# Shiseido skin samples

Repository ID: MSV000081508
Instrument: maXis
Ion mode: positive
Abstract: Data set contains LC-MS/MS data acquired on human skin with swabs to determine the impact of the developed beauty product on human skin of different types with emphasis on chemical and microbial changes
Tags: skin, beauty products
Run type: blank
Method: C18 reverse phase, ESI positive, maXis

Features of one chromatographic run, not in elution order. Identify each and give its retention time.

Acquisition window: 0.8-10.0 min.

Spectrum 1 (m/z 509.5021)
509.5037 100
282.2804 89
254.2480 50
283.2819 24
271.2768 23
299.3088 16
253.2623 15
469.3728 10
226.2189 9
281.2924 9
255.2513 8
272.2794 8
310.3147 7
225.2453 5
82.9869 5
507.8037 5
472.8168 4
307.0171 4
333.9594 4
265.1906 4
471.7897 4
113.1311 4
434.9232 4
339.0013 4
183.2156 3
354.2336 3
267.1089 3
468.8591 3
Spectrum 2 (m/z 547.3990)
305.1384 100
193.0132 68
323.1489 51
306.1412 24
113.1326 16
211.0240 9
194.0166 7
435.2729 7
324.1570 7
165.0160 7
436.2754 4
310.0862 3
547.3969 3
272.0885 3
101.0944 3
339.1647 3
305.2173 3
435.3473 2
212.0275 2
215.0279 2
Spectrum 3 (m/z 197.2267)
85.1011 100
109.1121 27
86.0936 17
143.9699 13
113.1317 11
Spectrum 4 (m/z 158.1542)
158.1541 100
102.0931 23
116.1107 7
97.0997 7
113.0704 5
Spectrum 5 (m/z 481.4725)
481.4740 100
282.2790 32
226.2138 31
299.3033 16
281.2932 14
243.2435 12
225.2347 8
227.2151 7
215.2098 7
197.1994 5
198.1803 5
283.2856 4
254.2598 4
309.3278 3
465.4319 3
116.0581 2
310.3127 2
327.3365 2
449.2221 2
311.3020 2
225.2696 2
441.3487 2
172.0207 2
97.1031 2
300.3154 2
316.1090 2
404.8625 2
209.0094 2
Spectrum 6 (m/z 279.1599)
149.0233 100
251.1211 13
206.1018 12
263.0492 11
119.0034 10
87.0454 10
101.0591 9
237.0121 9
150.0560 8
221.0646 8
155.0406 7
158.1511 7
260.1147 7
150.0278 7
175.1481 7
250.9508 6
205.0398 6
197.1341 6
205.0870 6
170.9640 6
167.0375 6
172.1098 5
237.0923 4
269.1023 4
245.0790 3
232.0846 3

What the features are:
1 (509.5021): C32H65N2O2+; most likely C32H64N2O2 as [M+H]+. No structure assigned. Class: Fatty Acyls. RT = 9.7 min.
Candidates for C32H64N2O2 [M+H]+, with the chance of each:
N-[2-(tetradecanoylamino)ethyl]hexadecanamide, CCCCCCCCCCCCCCCC(=O)NCCNC(=O)CCCCCCCCCCCCC 0.50
none of these 0.50
Peak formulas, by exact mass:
m/z 509.5037 C32H65N2O2+ precursor
m/z 299.3088 C18H39N2O+
m/z 282.2804 C18H36NO+
m/z 281.2924 C18H37N2+
m/z 271.2768 C16H35N2O+
m/z 254.2480 C16H32NO+
m/z 253.2623 C16H33N2+
m/z 226.2189 C14H28NO+
m/z 113.1311 C8H17+
2 (547.3990): Level 3: C33H54O6 | [M+H]+ | Tris(2-ethylhexyl)trimellitate or isomer | CCCCC(CC)COC(=O)c1ccc(C(=O)OCC(CC)CCCC)c(C(=O)OCC(CC)CCCC)c1. RT = 9.7 min.
Peak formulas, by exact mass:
m/z 547.3969 C33H55O6+ precursor
m/z 435.2729 C25H39O6+
m/z 323.1489 C17H23O6+
m/z 305.1384 C17H21O5+
m/z 193.0132 C9H5O5+
m/z 113.1326 C8H17+
3 (197.2267): The ion is C14H29+. RT = 7.3 min.
Peak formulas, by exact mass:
m/z 113.1317 C8H17+ (C6H12 lost)
m/z 85.1011 C6H13+
4 (158.1542): C9H20NO+; most likely C9H19NO as [M+H]+. No structure assigned. RT = 3.7 min.
Peak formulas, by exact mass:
m/z 158.1541 C9H20NO+ precursor
m/z 102.0931 C5H12NO+ (C4H8 lost)
m/z 97.0997 C7H13+ (C2H7NO lost)
5 (481.4725): C30H61N2O2+; most likely C30H60N2O2 as [M+H]+. No structure assigned. RT = 9.1 min.
Candidates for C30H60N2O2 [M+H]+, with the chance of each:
CCCCCCCCCCCCCCCC(=O)NCCNC(=O)CCCCCCCCCCC (in silico) 0.18
none of these 0.82
Peak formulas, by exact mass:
m/z 481.4740 C30H61N2O2+ precursor
m/z 327.3365 C20H43N2O+
m/z 310.3127 C20H40NO+
m/z 309.3278 C20H41N2+
m/z 299.3033 C18H39N2O+
m/z 282.2790 C18H36NO+
m/z 281.2932 C18H37N2+
m/z 243.2435 C14H31N2O+
m/z 225.2347 C14H29N2+
m/z 215.2098 C12H27N2O+
m/z 197.1994 C12H25N2+
m/z 97.1031 C7H13+
6 (279.1599): C16H23O4+; most likely C16H22O4 as [M+H]+. No structure assigned. RT = 0.9 min.
Candidates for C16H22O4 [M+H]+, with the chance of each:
Dibutyl phthalate, CCCCOC(=O)c1ccccc1C(=O)OCCCC 0.09
2-O-butan-2-yl 1-O-butyl benzene-1,2-dicarboxylate, CCCCOC(=O)c1ccccc1C(=O)OC(C)CC 0.04
none of these 0.87
Peak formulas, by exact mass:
m/z 205.0870 C12H13O3+ (C4H10O lost)
m/z 197.1341 C15H17+ (CH6O4 lost)
m/z 175.1481 C13H19+
m/z 149.0233 C8H5O3+
m/z 101.0591 C5H9O2+
m/z 87.0454 C4H7O2+
